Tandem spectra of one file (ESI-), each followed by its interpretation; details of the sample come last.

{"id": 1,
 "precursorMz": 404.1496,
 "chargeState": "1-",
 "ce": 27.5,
 "peaks": [[306.0765, 100, "C10H16N3O6S-"], [143.0463, 61, "C5H7N2O3-"], [128.0354, 48, "C5H6NO3-"], [272.0889, 30, "C10H14N3O6-"], [59.0138, 22, "C2H3O2-"], [254.0782, 19, "C10H12N3O5-"], [74.0247, 18, "C2H4NO2-"], [160.0073, 18, "C5H6NO3S-"], [99.0564, 15, "C4H7N2O-"], [210.0882, 12, "C9H12N3O3-"], [179.0456, 12, "C8H7N2O3-"], [288.0662, 11, "C10H14N3O5S-"], [71.0138, 10, "C3H3O2-"], [58.0297, 9, "C2H4NO-"], [242.1480, 9], [241.1451, 7, "C13H21O4-"], [101.0246, 7, "C4H5O3-"], [177.0338, 7, "C5H9N2O3S-"], [86.0249, 7, "C3H4NO2-"], [307.0792, 7], [89.0247, 6, "C3H5O3-"], [78.9191, 5], [87.0565, 5, "C3H7N2O-"], [153.0670, 5, "C7H9N2O2-"], [85.0294, 4, "C4H5O2-"], [146.0458, 4, "C5H8NO4-"], [167.0463, 4, "C7H7N2O3-"], [73.0294, 4, "C3H5O2-"]]}
Annotation: Likely formula C16H27N3O7S ([M-H]-, ion C16H26N3O7S-). Likely class: Carboxylic acids and derivatives.
Ranked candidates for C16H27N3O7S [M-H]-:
  CCCC(CC=O)SCC(NC(=O)CCC(N)C(=O)O)C(=O)NCC(=O)O, p=0.20
  none of these, p=0.80

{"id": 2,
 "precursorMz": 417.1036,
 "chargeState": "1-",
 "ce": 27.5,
 "peaks": [[133.0296, 100, "C8H5O2-"], [177.0193, 40, "C9H5O4-"], [195.0299, 40, "C9H7O5-"], [59.0138, 35, "C2H3O2-"], [71.0138, 18, "C3H3O2-"], [105.0347, 14, "C7H5O-"], [89.0245, 13, "C3H5O3-"], [107.0502, 12, "C7H7O-"], [123.0454, 10, "C7H7O2-"], [151.0404, 9, "C8H7O3-"], [119.0352, 8, "C4H7O4-"], [175.0403, 8, "C10H7O3-"], [101.0246, 8, "C4H5O3-"], [85.0295, 7, "C4H5O2-"], [113.0246, 6, "C5H5O3-"], [149.0244, 6, "C8H5O3-"], [128.0355, 5], [161.0242, 5, "C9H5O3-"], [95.0504, 5, "C6H7O-"], [134.0331, 4], [130.0875, 4], [147.0456, 4], [74.0249, 4], [207.1024, 4], [73.0409, 3], [88.0404, 3], [121.0296, 2], [145.0621, 2]]}
Annotation: Composition C17H21O12-; not identified further.

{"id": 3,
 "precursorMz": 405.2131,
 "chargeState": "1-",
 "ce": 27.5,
 "peaks": [[405.2127, 100, "precursor"], [59.0138, 36, "C2H3O2-"], [71.0138, 11, "C3H3O2-"], [243.1602, 11, "C13H23O4-"], [89.0244, 8, "C3H5O3-"], [101.0245, 7, "C4H5O3-"], [61.9883, 7], [225.1495, 6, "C13H21O3-"], [96.0091, 5], [135.0087, 5], [153.0194, 4, "C7H5O4-"], [113.0245, 4, "C5H5O3-"], [85.0293, 3, "C4H5O2-"], [376.1850, 2], [119.0350, 2, "C4H7O4-"], [130.0874, 2], [113.0358, 2], [371.1636, 2], [91.0189, 2], [387.2030, 1, "C19H31O8-"], [388.1903, 1], [83.0138, 1], [73.0294, 1], [109.0295, 1], [57.0345, 1], [73.0407, 1], [129.1035, 1], [95.0139, 1]]}
Annotation: Composition C19H33O9-; not identified further.

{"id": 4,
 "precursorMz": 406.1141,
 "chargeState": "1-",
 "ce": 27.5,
 "peaks": [[61.9883, 100], [59.0138, 7, "C2H3O2-"], [223.1342, 3], [69.8888, 3]]}
Annotation: Formula only (level 4): ion C19H20NO9-; adduct uncertain.

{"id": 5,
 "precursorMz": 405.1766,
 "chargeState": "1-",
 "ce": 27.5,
 "peaks": [[59.0138, 100, "C2H3O2-"], [61.9883, 68], [183.1024, 50, "C10H15O3-"], [243.1238, 18, "C12H19O5-"], [130.0872, 9], [71.0138, 8, "C3H3O2-"], [89.0244, 8, "C3H5O3-"], [101.0244, 8, "C4H5O3-"], [139.1130, 7, "C9H15O-"], [177.0339, 7], [73.0294, 6, "C3H5O2-"], [113.0244, 5, "C5H5O3-"], [75.0088, 4], [225.1135, 3], [164.0712, 3], [329.1129, 3], [74.0248, 3], [119.0351, 3], [357.1343, 3], [85.0295, 3], [161.0452, 3], [342.2393, 3], [69.0346, 2], [125.0974, 2], [311.1041, 2], [71.0252, 2], [157.1348, 2], [143.0458, 2]]}
Annotation: Composition C18H29O10-; not identified further.

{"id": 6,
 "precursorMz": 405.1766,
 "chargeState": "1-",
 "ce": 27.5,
 "peaks": [[243.1237, 100, "C12H19O5-"], [59.0138, 30, "C2H3O2-"], [183.1026, 22, "C10H15O3-"], [139.1129, 17, "C9H15O-"], [181.1234, 11, "C11H17O2-"], [199.1341, 7, "C11H19O3-"], [244.1273, 7], [405.1735, 7, "precursor"], [225.1133, 6, "C12H17O4-"], [130.0874, 4], [71.0137, 3], [285.1346, 2], [73.0294, 2]]}
Annotation: Likely formula C18H30O10 ([M-H]-, ion C18H29O10-).

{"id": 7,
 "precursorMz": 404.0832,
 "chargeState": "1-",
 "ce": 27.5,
 "peaks": [[161.0244, 100, "C9H5O3-"], [341.0875, 45], [61.9883, 43], [179.0347, 19, "C9H7O4-"], [133.0295, 18, "C8H5O2-"], [135.0452, 7, "C8H7O2-"], [59.0137, 6, "C2H3O2-"], [162.0276, 5], [342.0920, 5], [89.0244, 3], [71.0138, 3], [203.0352, 2]]}
Annotation: Tentative composition C15H18NO12-.

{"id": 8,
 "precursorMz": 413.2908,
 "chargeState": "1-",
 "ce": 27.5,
 "peaks": [[59.0138, 100, "C2H3O2-"]]}
Annotation: Likely formula C23H42O6 ([M-H]-, ion C23H41O6-).

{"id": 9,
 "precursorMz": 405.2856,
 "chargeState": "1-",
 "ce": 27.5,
 "peaks": [[405.2874, 100, "precursor"], [387.2749, 42, "C21H39O6-"], [59.0138, 30, "C2H3O2-"], [101.0609, 14, "C5H9O2-"], [71.0502, 11, "C4H7O-"], [61.9883, 9], [71.0139, 8, "C3H3O2-"], [87.0451, 8, "C4H7O2-"], [101.0244, 8, "C4H5O3-"], [73.0294, 7, "C3H5O2-"], [57.0345, 7, "C3H5O-"], [388.2776, 5], [99.0453, 5, "C5H7O2-"], [187.1346, 4, "C10H19O3-"], [85.0296, 4, "C4H5O2-"], [89.0245, 4, "C3H5O3-"], [115.0768, 4, "C6H11O2-"], [113.0247, 4, "C5H5O3-"], [171.1397, 3, "C10H19O2-"], [75.0087, 3, "C2H3O3-"], [85.0662, 3, "C5H9O-"], [97.0661, 3, "C6H9O-"], [169.1236, 2, "C10H17O2-"], [58.0060, 2], [341.2708, 2, "C20H37O4-"], [369.2661, 2, "C21H37O5-"], [83.0502, 2, "C5H7O-"], [183.1024, 2, "C10H15O3-"]]}
Annotation: Tentative composition C21H41O7-.

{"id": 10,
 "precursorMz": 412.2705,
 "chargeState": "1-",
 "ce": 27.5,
 "peaks": [[61.9881, 100], [309.7169, 25], [100.0818, 24], [395.2457, 22, "C22H35O6-"], [73.9666, 20], [98.0508, 20]]}
Annotation: Composition C22H38NO6-; not identified further.

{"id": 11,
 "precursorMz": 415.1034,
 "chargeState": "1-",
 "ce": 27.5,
 "peaks": [[145.0295, 100, "C9H5O2-"], [219.0661, 71, "C12H11O4-"], [371.1133, 70, "C20H19O7-"], [205.0505, 31, "C11H9O4-"], [204.0428, 26, "C11H8O4-•"], [146.0378, 16, "C9H6O2-•"], [247.0609, 13, "C13H11O5-"], [232.0376, 12, "C12H8O5-•"], [109.0294, 11, "C6H5O2-"], [281.0456, 11, "C16H9O5-"], [383.0771, 10, "C20H15O8-"], [159.0453, 10, "C10H7O2-"], [190.0273, 9], [372.1147, 8], [173.0242, 7], [415.1045, 6, "precursor"], [59.0138, 6, "C2H3O2-"], [151.0400, 6, "C8H7O3-"], [229.0142, 6], [217.0498, 6], [356.0889, 5], [339.0872, 5, "C19H15O6-"], [265.0509, 4, "C16H9O4-"], [296.0696, 4], [203.0345, 4, "C11H7O4-"], [231.0301, 4, "C12H7O5-"], [253.0505, 4, "C15H9O4-"], [175.0405, 4, "C10H7O3-"]]}
Annotation: Likely formula C21H20O9 ([M-H]-, ion C21H19O9-).

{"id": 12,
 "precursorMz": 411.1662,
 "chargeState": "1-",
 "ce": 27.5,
 "peaks": [[205.1233, 100, "C13H17O2-"], [161.1336, 88, "C12H17-"], [249.1131, 88, "C14H17O4-"], [59.0138, 62, "C2H3O2-"], [187.1128, 56, "C13H15O-"], [71.0138, 34, "C3H3O2-"], [89.0244, 26, "C3H5O3-"], [113.0245, 24, "C5H5O3-"], [229.1232, 21, "C15H17O2-"], [101.0246, 15, "C4H5O3-"], [85.0293, 10, "C4H5O2-"], [119.0350, 9, "C4H7O4-"], [162.1367, 7], [95.0503, 6, "C6H7O-"], [250.1156, 6], [206.1269, 6], [185.1331, 5, "C14H17-"], [247.1340, 5, "C15H19O3-"], [81.0708, 5, "C6H9-"], [161.0458, 5, "C6H9O5-"], [95.0137, 4], [185.0964, 4], [157.0660, 3], [159.1178, 3], [169.1023, 3], [188.1163, 3], [81.0345, 3], [99.0448, 3]]}
Annotation: Likely formula C20H28O9 ([M-H]-, ion C20H27O9-).

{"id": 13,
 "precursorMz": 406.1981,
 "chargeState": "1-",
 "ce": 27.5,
 "peaks": [[406.1962, 100, "precursor"], [164.0715, 60, "C9H10NO2-"], [388.1879, 37, "C20H26N3O5-"], [130.0874, 27, "C6H12NO2-"], [180.1031, 26, "C10H14NO2-"], [222.1243, 22, "C11H16N3O2-"], [59.0138, 21], [127.0514, 19, "C5H7N2O2-"], [147.0453, 16, "C9H7O2-"], [171.1028, 14], [61.9883, 12], [244.1271, 12], [129.1034, 10, "C6H13N2O-"], [101.0720, 10, "C4H9N2O-"], [241.1192, 9, "C11H17N2O4-"], [243.1245, 7], [277.1564, 7, "C15H21N2O3-"], [145.0619, 7, "C5H9N2O3-"], [214.1555, 6, "C10H20N3O2-"], [233.1650, 6], [344.1958, 6], [71.0136, 6, "C3H3O2-"], [197.1289, 6, "C10H17N2O2-"], [91.0551, 5, "C7H7-"], [214.0866, 5], [223.1082, 5, "C11H15N2O3-"], [101.0242, 5], [109.0404, 5]]}
Annotation: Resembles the [M-H]- spectrum of Glu-Val-Phe (CC(C)C(NC(=O)C(N)CCC(=O)O)C(=O)NC(Cc1ccccc1)C(=O)O, m/z 392.1827); the precursor differs by +CH2. Likely C20H29N3O6, observed as [M-H]-. The formula is firmer than the structure.

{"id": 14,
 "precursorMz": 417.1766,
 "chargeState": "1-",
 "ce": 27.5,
 "peaks": [[59.0138, 100, "C2H3O2-"], [161.0456, 40, "C6H9O5-"], [71.0138, 25, "C3H3O2-"], [357.1554, 21, "C17H25O8-"], [101.0244, 19, "C4H5O3-"], [85.0295, 12, "C4H5O2-"], [113.0245, 10, "C5H5O3-"], [73.0294, 10, "C3H5O2-"], [165.0921, 5, "C10H13O2-"], [83.0138, 4], [89.0245, 4], [159.0301, 4], [99.0089, 3], [417.1760, 2, "precursor"], [143.0353, 2], [95.0140, 2]]}
Annotation: Composition C19H29O10-; not identified further.

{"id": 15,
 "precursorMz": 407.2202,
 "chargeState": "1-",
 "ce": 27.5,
 "peaks": [[78.9590, 100, "O3P-"], [152.9958, 88, "C3H6O5P-"], [171.0063, 70, "C3H8O6P-"], [96.9696, 8, "H2O4P-"], [407.2191, 4, "precursor"]]}
Annotation: [M-H]- of LPA 16:1, C19H37O7P.

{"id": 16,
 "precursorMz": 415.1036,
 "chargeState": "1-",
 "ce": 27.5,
 "peaks": [[205.0505, 100, "C11H9O4-"], [204.0427, 35, "C11H8O4-•"], [146.0375, 19, "C9H6O2-•"], [163.0401, 12, "C9H7O3-"], [371.1135, 11, "C20H19O7-"], [145.0296, 10, "C9H5O2-"], [190.0273, 10], [173.0244, 9], [217.0503, 9, "C12H9O4-"], [147.0455, 8, "C9H7O2-"], [339.0872, 8, "C19H15O6-"], [203.0350, 6, "C11H7O4-"], [206.0543, 5], [311.0920, 4], [281.0465, 4], [383.0774, 4], [189.0182, 3], [158.0376, 3], [109.0295, 3], [177.0549, 2], [175.0404, 2], [219.0300, 2], [249.0765, 2], [356.0880, 2], [117.0345, 2], [253.0505, 2]]}
Annotation: Likely formula C21H20O9 ([M-H]-, ion C21H19O9-).
Ranked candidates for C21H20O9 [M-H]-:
  COC(=O)C1C(=Cc2ccc(O)c(O)c2)C(=O)OC1c1cc(OC)c(O)c(OC)c1 (in silico), p=0.14
  none of these, p=0.86

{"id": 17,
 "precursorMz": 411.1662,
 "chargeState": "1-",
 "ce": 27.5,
 "peaks": [[205.1232, 100, "C13H17O2-"], [161.1335, 99, "C12H17-"], [59.0138, 95, "C2H3O2-"], [249.1129, 71, "C14H17O4-"], [187.1128, 66, "C13H15O-"], [71.0138, 41, "C3H3O2-"], [89.0245, 35, "C3H5O3-"], [113.0244, 31, "C5H5O3-"], [229.1231, 28, "C15H17O2-"], [101.0244, 21, "C4H5O3-"], [119.0351, 15, "C4H7O4-"], [85.0295, 13, "C4H5O2-"], [159.0813, 10, "C11H11O-"], [179.0565, 9, "C6H11O6-"], [61.9883, 8], [247.1327, 8], [185.1336, 7, "C14H17-"], [83.0504, 6, "C5H7O-"], [157.0665, 6, "C11H9O-"], [159.1179, 6, "C12H15-"], [123.0818, 6, "C8H11O-"], [75.0088, 5, "C2H3O3-"], [162.1364, 5], [73.0295, 5, "C3H5O2-"], [95.0506, 5, "C6H7O-"], [79.0555, 5, "C6H7-"], [96.9596, 5], [130.0871, 5]]}
Annotation: Likely formula C20H28O9 ([M-H]-, ion C20H27O9-).

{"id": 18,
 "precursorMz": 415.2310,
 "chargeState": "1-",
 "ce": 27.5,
 "peaks": [[337.2170, 100, "C23H29O2-"], [77.0066, 74, "C2H5OS-"], [415.2308, 18, "precursor"], [338.2202, 12], [74.9910, 6, "C2H3OS-"], [309.2221, 3], [163.1127, 3], [187.1124, 3], [147.0815, 2]]}
Annotation: Composition C25H35O3S-; not identified further.

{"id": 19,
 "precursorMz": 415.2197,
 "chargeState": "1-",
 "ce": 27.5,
 "peaks": [[380.1825, 100, "C18H26N3O6-"], [74.0247, 64, "C2H4NO2-"], [96.0091, 35, "C4H2NO2-"], [397.2090, 27, "C18H29N4O6-"], [415.2158, 26, "precursor"], [98.0248, 16, "C4H4NO2-"], [187.1087, 15, "C8H15N2O3-"], [225.1608, 15, "C12H21N2O2-"], [113.0358, 14, "C4H5N2O2-"], [166.0872, 11, "C9H12NO2-"], [127.0514, 11, "C5H7N2O2-"], [381.1861, 11], [143.1189, 10, "C7H15N2O-"], [130.0874, 9, "C6H12NO2-"], [139.0877, 9, "C7H11N2O-"], [336.1924, 9, "C17H26N3O4-"], [169.0983, 7, "C8H13N2O2-"], [131.0462, 7, "C4H7N2O3-"], [87.0564, 6, "C3H7N2O-"], [138.0923, 5, "C8H12NO-"], [140.0716, 5, "C7H10NO2-"], [109.0169, 5], [70.0297, 4, "C3H4NO-"], [123.0329, 4], [59.0138, 4], [209.0935, 4], [82.0664, 4], [129.1032, 4]]}
Annotation: Likely formula C18H32N4O7 ([M-H]-, ion C18H31N4O7-). Likely class: Polypeptides.

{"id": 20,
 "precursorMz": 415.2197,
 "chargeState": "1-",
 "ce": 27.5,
 "peaks": [[380.1824, 100, "C18H26N3O6-"], [130.0873, 73, "C6H12NO2-"], [397.2090, 37, "C18H29N4O6-"], [96.0091, 25, "C4H2NO2-"], [110.0247, 18, "C5H4NO2-"], [98.0248, 17, "C4H4NO2-"], [197.1656, 14, "C11H21N2O-"], [243.1714, 14, "C12H23N2O3-"], [415.2170, 11, "precursor"], [381.1859, 9], [113.0359, 9, "C4H5N2O2-"], [199.1816, 8, "C11H23N2O-"], [169.0975, 7, "C8H13N2O2-"], [59.0139, 6, "C2H3O2-"], [223.1447, 5, "C12H19N2O2-"], [168.0899, 5], [109.0169, 4], [71.0138, 4, "C3H3O2-"], [336.1921, 4], [131.0462, 4], [225.1604, 4], [84.0818, 4], [73.0406, 3], [398.2097, 3], [153.0304, 3], [166.0744, 3], [186.1245, 3], [210.0767, 3]]}
Annotation: Likely formula C18H32N4O7 ([M-H]-, ion C18H31N4O7-). Likely class: Polypeptides.

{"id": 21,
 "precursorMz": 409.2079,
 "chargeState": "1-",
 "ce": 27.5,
 "peaks": [[59.0138, 100, "C2H3O2-"], [89.0245, 23, "C3H5O3-"], [71.0138, 16, "C3H3O2-"], [101.0244, 10, "C4H5O3-"], [179.0562, 10, "C6H11O6-"], [305.1608, 10, "C14H25O7-"], [119.0351, 9, "C4H7O4-"], [113.0246, 8, "C5H5O3-"], [161.0458, 5, "C6H9O5-"], [85.0295, 3], [61.9883, 3]]}
Annotation: Composition C18H33O10-; not identified further.

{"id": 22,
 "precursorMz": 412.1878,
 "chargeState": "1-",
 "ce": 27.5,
 "peaks": [[412.1876, 100, "precursor"], [164.0716, 58, "C9H10NO2-"], [73.0407, 53, "C2H5N2O-"], [250.1235, 35, "C17H16NO-"], [368.1613, 33, "C20H22N3O4-"], [147.0452, 22, "C9H7O2-"], [146.0612, 18, "C9H8NO-"], [91.0553, 16, "C7H7-"], [118.0663, 16, "C8H8N-"], [57.0345, 15, "C3H5O-"], [59.0138, 14, "C2H3O2-"], [99.0452, 11, "C5H7O2-"], [247.1087, 11, "C13H15N2O3-"], [203.0826, 7, "C11H11N2O2-"], [101.0244, 6, "C4H5O3-"], [71.0250, 5, "C2H3N2O-"], [269.1028, 5], [376.2257, 5], [72.0090, 5, "C2H2NO2-"], [61.9882, 4], [125.0245, 4, "C6H5O3-"], [324.1713, 4, "C19H22N3O2-"], [251.1266, 4], [174.0560, 3, "C10H8NO2-"], [71.0138, 3, "C3H3O2-"], [130.0871, 3, "C6H12NO2-"], [83.0251, 3, "C3H3N2O-"], [369.1639, 3]]}
Annotation: Likely formula C22H27N3O5 ([M-H]-, ion C22H26N3O5-).
Ranked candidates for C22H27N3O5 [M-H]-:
  Thr-Phe-Phe, CC(O)C(N)C(=O)NC(Cc1ccccc1)C(=O)NC(Cc1ccccc1)C(=O)O, p=0.31
  Phe-Thr-Phe, CC(O)C(NC(=O)C(N)Cc1ccccc1)C(=O)NC(Cc1ccccc1)C(=O)O, p=0.18
  none of these, p=0.51

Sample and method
Species named by the depositors: Pinellia ternata
Instrument: Q Exactive
Title: Reference metabolome of Pinellia ternata, several tissues, redundant spectra removed
